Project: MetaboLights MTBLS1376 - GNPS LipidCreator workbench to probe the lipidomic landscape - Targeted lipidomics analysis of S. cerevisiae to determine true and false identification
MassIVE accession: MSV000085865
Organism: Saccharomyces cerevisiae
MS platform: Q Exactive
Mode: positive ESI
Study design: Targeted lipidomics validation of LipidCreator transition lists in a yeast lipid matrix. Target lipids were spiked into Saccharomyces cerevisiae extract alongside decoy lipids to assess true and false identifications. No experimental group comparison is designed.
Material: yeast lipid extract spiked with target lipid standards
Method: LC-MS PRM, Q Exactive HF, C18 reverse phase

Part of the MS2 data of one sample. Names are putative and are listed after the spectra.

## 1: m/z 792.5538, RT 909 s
55.044 4
77.029 4
97.107 4
130.159 24 C8H20N+
184.073 20
198.903 4
244.005 4
246.737 4
288.786 4
295.056 4
589.629 5
651.534 100 C43H71O4+
686.434 6
712.086 7
## 2: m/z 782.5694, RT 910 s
86.097 10 C5H12N+
102.092 8 C5H12NO+
146.982 21 C2H5NaO4P+
184.073 100
577.517 6 C35H70NaO4+
599.500 37
607.391 6
663.452 3
712.039 2
712.099 2
723.492 43 C39H73NaO8P+ loss of C3H9N
782.568 49 C42H82NNaO8P+ (precursor)
## 3: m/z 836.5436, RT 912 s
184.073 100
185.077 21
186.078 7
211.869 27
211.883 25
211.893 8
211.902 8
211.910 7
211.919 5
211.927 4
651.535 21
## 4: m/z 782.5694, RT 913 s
86.097 10 C5H12N+
146.982 20 C2H5NaO4P+
184.073 100
577.519 7 C37H69O4+
599.501 30 C37H68NaO4+
712.501 3
723.493 43 C39H73NaO8P+ loss of C3H9N
782.567 61 C42H82NNaO8P+ (precursor)
## 5: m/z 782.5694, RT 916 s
86.097 8 C5H12N+
146.982 16 C2H5NaO4P+
184.073 100
577.518 2
599.500 28 C37H68NaO4+
712.672 2
723.493 32 C39H73NaO8P+ loss of C3H9N
782.568 41 C42H82NNaO8P+ (precursor)
## 6: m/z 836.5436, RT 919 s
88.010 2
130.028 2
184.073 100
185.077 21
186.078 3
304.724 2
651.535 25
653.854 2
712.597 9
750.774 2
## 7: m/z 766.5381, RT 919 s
72.052 6
104.071 6
120.125 7
210.072 7
256.287 7
278.245 7
293.226 7 C22H29+
311.237 11 C22H31O+
321.365 7
341.303 9
540.653 7
625.516 9
651.534 100 C39H74NO4P+•
712.759 23
## 8: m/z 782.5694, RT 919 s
86.097 6 C5H12N+
146.982 13 C2H5NaO4P+
184.073 100
207.998 3
577.519 3
599.501 21 C37H68NaO4+
712.706 3
723.493 26 C39H73NaO8P+ loss of C3H9N
782.567 43 C42H82NNaO8P+ (precursor)
## 9: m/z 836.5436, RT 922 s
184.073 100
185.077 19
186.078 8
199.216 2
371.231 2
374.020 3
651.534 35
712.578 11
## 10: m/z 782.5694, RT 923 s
86.097 7 C5H12N+
146.982 14 C2H5NaO4P+
184.073 100
577.518 3
599.501 24 C37H68NaO4+
712.823 2
712.880 2
723.493 36 C39H73NaO8P+ loss of C3H9N
782.568 40 C42H82NNaO8P+ (precursor)
## 11: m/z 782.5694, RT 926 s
86.097 4 C5H12N+
102.063 2
146.982 10 C2H5NaO4P+
184.073 100
577.517 3
599.500 21 C37H68NaO4+
626.183 2
712.513 7
723.492 24 C39H73NaO8P+ loss of C3H9N
782.568 35 C42H82NNaO8P+ (precursor)
## 12: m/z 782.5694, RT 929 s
86.097 4
146.982 10 C2H5NaO4P+
184.073 100
577.519 3
599.501 19 C37H68NaO4+
712.646 3
712.708 3
723.494 23 C39H73NaO8P+ loss of C3H9N
782.566 34 C42H82NNaO8P+ (precursor)
## 13: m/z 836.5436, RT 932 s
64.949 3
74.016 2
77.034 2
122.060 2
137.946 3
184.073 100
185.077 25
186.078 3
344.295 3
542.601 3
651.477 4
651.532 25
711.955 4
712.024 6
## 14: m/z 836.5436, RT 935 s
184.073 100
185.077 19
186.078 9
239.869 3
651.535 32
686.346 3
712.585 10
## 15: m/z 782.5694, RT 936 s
86.097 7 C5H12N+
146.982 9 C2H5NaO4P+
184.073 100
577.518 3
599.501 18 C37H68NaO4+
712.552 6
723.490 17
782.565 27 C42H82NNaO8P+ (precursor)
## 16: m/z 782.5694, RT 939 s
86.097 2
146.982 7 C2H5NaO4P+
184.073 100
207.999 2
577.514 2
599.502 19
712.519 3
712.583 6
723.495 22 C39H73NaO8P+ loss of C3H9N
782.565 30 C42H82NNaO8P+ (precursor)
## 17: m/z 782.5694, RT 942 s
72.046 2
86.097 2
146.982 3
184.073 100
317.996 2
599.502 17 C37H68NaO4+
679.946 2
712.673 4
723.492 12
757.371 2
763.507 2
782.566 19 C42H82NNaO8P+ (precursor)
## 18: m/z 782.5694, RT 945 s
86.097 4
146.982 4 C2H5NaO4P+
184.073 100
519.666 2
599.500 14 C37H68NaO4+
712.736 3
712.799 4
723.492 13 C39H73NaO8P+ loss of C3H9N
782.568 23 C42H82NNaO8P+ (precursor)
## 19: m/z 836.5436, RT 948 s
59.890 4
64.917 5
64.920 4
64.954 5
65.001 5
66.987 4
95.085 5 C7H11+
184.073 100
185.077 11
186.078 9
219.951 4
452.991 5
466.986 5
651.479 5 C45H63O3+
651.532 38
712.582 15
## 20: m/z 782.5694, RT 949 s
77.043 2
146.982 4
173.023 2
184.073 100
194.077 2
207.997 2
441.113 2
577.518 2
599.503 14 C39H67O4+
712.838 9
723.494 19
782.569 23 C44H81NO8P+ (precursor)

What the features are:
1 (792.5538): Composition C45H79NO8P+; not identified further. Likely class: Glycerophospholipids. (p = 1.00)
2 (782.5694): Composition C42H82NNaO8P+; not identified further. Likely class: Glycerophospholipids. (p = 0.97)
3 (836.5436): C46H79NO10P+; most likely C46H78NO10P as [M+H]+. No structure assigned. (p = 0.95)
4 (782.5694): Composition C42H82NNaO8P+; not identified further. Likely class: Glycerophospholipids. (p = 0.97)
5 (782.5694): Composition C42H82NNaO8P+; not identified further. Likely class: Glycerophospholipids.
6 (836.5436): C46H79NO10P+; most likely C46H78NO10P as [M+H]+. No structure assigned. Likely class: Glycerophospholipids.
7 (766.5381): Composition C43H77NO8P+; not identified further. Likely class: Glycerophospholipids. (p = 1.00)
8 (782.5694): Composition C42H82NNaO8P+; not identified further. (p = 0.97)
9 (836.5436): Level 3: PS 40:6 | C46H78NO10P | [M+H]+.
10 (782.5694): Composition C42H82NNaO8P+; not identified further. Likely class: Glycerophospholipids.
11 (782.5694): Composition C42H82NNaO8P+; not identified further. Likely class: Glycerophospholipids. (p = 0.97)
12 (782.5694): Composition C42H82NNaO8P+; not identified further. Likely class: Glycerophospholipids.
13 (836.5436): C46H79NO10P+; most likely C46H78NO10P as [M+H]+. No structure assigned. Likely class: Glycerophospholipids. (p = 0.95)
14 (836.5436): Lipid: PS 40:6 (C46H78NO10P, [M+H]+). Sum composition; the individual chains are not resolved.
15 (782.5694): Composition C42H82NNaO8P+; not identified further. Likely class: Glycerophospholipids.
16 (782.5694): Composition C42H82NNaO8P+; not identified further. Likely class: Glycerophospholipids.
17 (782.5694): Composition C42H82NNaO8P+; not identified further. Likely class: Glycerophospholipids.
18 (782.5694): Composition C42H82NNaO8P+; not identified further. Likely class: Glycerophospholipids.
19 (836.5436): Fragments are those of a phosphatidylserine. Mass fits PS 40:6, C46H78NO10P, as [M+H]+. Only the total of carbons and double bonds is known.
20 (782.5694): C44H81NO8P+; most likely C44H80NO8P as [M+H]+. No structure assigned. (p = 0.95)
